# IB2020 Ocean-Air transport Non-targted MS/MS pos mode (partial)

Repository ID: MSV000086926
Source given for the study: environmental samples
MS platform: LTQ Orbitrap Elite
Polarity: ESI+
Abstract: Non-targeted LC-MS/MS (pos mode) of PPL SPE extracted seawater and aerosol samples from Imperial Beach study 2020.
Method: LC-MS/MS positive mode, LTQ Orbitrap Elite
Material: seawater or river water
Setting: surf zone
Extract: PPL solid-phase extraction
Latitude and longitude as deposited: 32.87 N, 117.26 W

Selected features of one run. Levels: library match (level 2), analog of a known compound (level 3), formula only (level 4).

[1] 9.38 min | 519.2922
519.2911:100[C27H44NaO8+ (precursor)] 429.2600:15[C24H38NaO5+] 501.2810:11[C27H42NaO7+] 393.1874:5[C19H30NaO7+] 430.2634:4 502.2843:3 375.1767:2[C19H28NaO6+] 303.1559:2[C16H24NaO4+] 411.2491:1[C24H36NaO4+] 394.1909:1 291.1190:1[C14H20NaO5+] 483.2697:1 415.2072:1
Interpretation: Likely formula C27H44O8 ([M+Na]+, ion C27H44NaO8+). (p = 0.99)

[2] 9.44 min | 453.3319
214.1795:100[C12H24NO2+] 114.0908:17[C6H12NO+] 222.1482:17[C13H20NO2+] 239.1747:13[C13H23N2O2+] 196.1690:10[C12H22NO+] 435.3234:8 197.1530:5[C12H21O2+] 453.3329:4[C25H45N2O5+ (precursor)] 257.1854:4[C13H25N2O3+] 156.1014:3 183.1124:3 141.0907:2 240.1599:1 57.0696:1 95.0849:1 166.0861:1
Interpretation: Ion formula probably C25H45N2O5+. (p = 0.68)

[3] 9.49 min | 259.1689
259.1682:100[C17H23O2+ (precursor)] 203.1059:19[C13H15O2+] 241.1579:2[C17H21O+] 231.2509:1 188.0828:1 199.1470:1[C15H19+] 57.0695:1 175.1109:1 149.1318:1 241.1934:1
Interpretation: Composition C17H23O2+; not identified further. (p = 0.99)

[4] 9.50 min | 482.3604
104.1065:100[C5H14NO+] 184.0728:26[C5H15NO4P+] 482.3598:20[C24H53NO6P+ (precursor)] 105.1097:6 86.0960:5[C5H12N+] 124.9994:4[C2H6O4P+] 185.0761:1
Interpretation: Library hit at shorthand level: LPC O-16:0 | C24H52NO6P | [M+H]+. (ether lysophosphatidylcholine)

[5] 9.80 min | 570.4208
227.1998:100[C14H27O2+] 311.2936:13[C20H39O2+] 133.0856:12[C6H13O3+] 283.2622:11[C18H35O2+] 89.0597:9[C4H9O2+] 538.2833:9 251.0899:7[C13H15O5+] 213.1491:6 215.1270:6[C11H19O4+] 165.1522:5 79.9568:5 109.0647:4[C7H9O+] 241.8643:4 290.1746:4[C17H24NO3+] 409.2741:4 120.0911:4 79.9526:4 184.0718:4
Interpretation: Likely formula C28H56O10 ([M+NH4]+, ion C28H60NO10+). Class: Fatty Acyls. (p = 0.95).
Ranked candidates for C28H56O10 [M+NH4]+: CCCCCCCCCCCC(=O)OCCOCCOCCOCCOCCOCCOCCOCCO, p=0.46; other, p=0.54

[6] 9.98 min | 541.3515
233.1528:100[C15H21O2+] 373.1997:32[C22H29O5+] 287.2359:14[C20H31O+] 161.0955:13[C11H13O+] 211.1322:12[C12H19O3+] 263.1632:12[C16H23O3+] 219.1737:10[C15H23O+] 203.1060:10[C13H15O2+] 277.1791:8[C17H25O3+] 247.1684:7[C16H23O2+] 331.2258:6[C21H31O3+] 155.0697:6[C8H11O3+] 471.2719:5[C28H39O6+] 265.1786:4 317.1377:3 97.0645:3 279.1952:3 175.1108:3
Interpretation: Level 4: C33H49O6+.

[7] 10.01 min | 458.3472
165.0904:100[C10H13O2+] 133.0854:98 315.1791:87[C16H27O6+] 121.0642:82[C8H9O+] 89.0592:79 209.1164:46[C12H17O3+] 291.2306:38 71.0850:19[C5H11+] 177.1115:18 149.0957:16[C10H13O+] 85.1006:16[C6H13+] 440.3668:14 147.0798:13[C10H11O+] 247.2045:13[C17H27O+] 227.1262:10[C12H19O4+] 135.0799:9[C9H11O+] 163.1107:9[C11H15O+] 271.1524:9[C14H23O5+]
Interpretation: Composition C25H48NO6+; not identified further. (p = 1.00)

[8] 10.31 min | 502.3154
198.1116:100[C10H16NO3+] 180.1011:38[C10H14NO2+] 398.3037:35[C26H40NO2+] 154.1219:31[C9H16NO+] 112.1114:31[C7H14N+] 502.3138:29[C29H44NO6+ (precursor)] 440.3154:14 416.3137:11[C26H42NO3+] 138.0905:11[C8H12NO+] 458.3256:10[C28H44NO4+] 466.2902:8 380.2938:8[C26H38NO+] 484.3031:7[C29H42NO5+] 290.2111:6[C18H28NO2+] 93.0690:6[C7H9+] 422.3036:5[C28H40NO2+] 177.1263:4[C12H17O+] 250.1422:4
Interpretation: Composition C29H44NO6+; not identified further. (p = 0.97)

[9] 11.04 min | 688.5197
89.0591:100[C4H9O2+] 133.0853:75[C6H13O3+] 227.1262:21[C12H19O4+] 177.1114:20[C8H17O4+] 71.0851:15[C5H11+] 189.1111:13[C9H17O4+] 85.1004:13[C6H13+] 397.2211:11 483.3647:9 117.0906:8[C6H13O2+] 87.0437:8[C4H7O2+] 57.0699:8[C4H9+] 107.0700:8[C4H11O3+] 547.4648:5 97.1006:5[C7H13+] 415.2278:5 125.0956:4[C8H13O+] 131.0698:4[C6H11O3+]
Interpretation: Likely formula C34H70O12 ([M+NH4]+, ion C34H74NO12+). Class: Organooxygen compounds. (p = 0.97).
Ranked candidates for C34H70O12 [M+NH4]+: CCCCCCCCCCCCOCCOCCOCCOCCOCCOCCOCCOCCOCCOCCOCCO, p=0.44; other, p=0.56

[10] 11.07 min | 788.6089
89.0592:100[C4H9O2+] 133.0853:79[C6H13O3+] 71.0852:21[C5H11+] 177.1114:19[C8H17O4+] 85.1004:18[C6H13+] 87.0436:13[C4H7O2+] 117.0905:13[C6H13O2+] 97.1007:12[C7H13+] 73.0644:8[C4H9O+] 107.0697:8[C4H11O3+] 313.2382:6 227.0646:6 131.0696:6[C6H11O3+] 57.0697:5[C4H9+] 399.1513:5 546.9503:5 191.8778:5 183.1168:5[C14H15+]
Interpretation: Likely formula C40H82O13 ([M+NH4]+, ion C40H86NO13+). (p = 0.95).
Ranked candidates for C40H82O13 [M+NH4]+: CCCCCCCCCCCCCCCCOCCOCCOCCOCCOCCOCCOCCOCCOCCOCCOCCOCCO, p=0.30; other, p=0.70
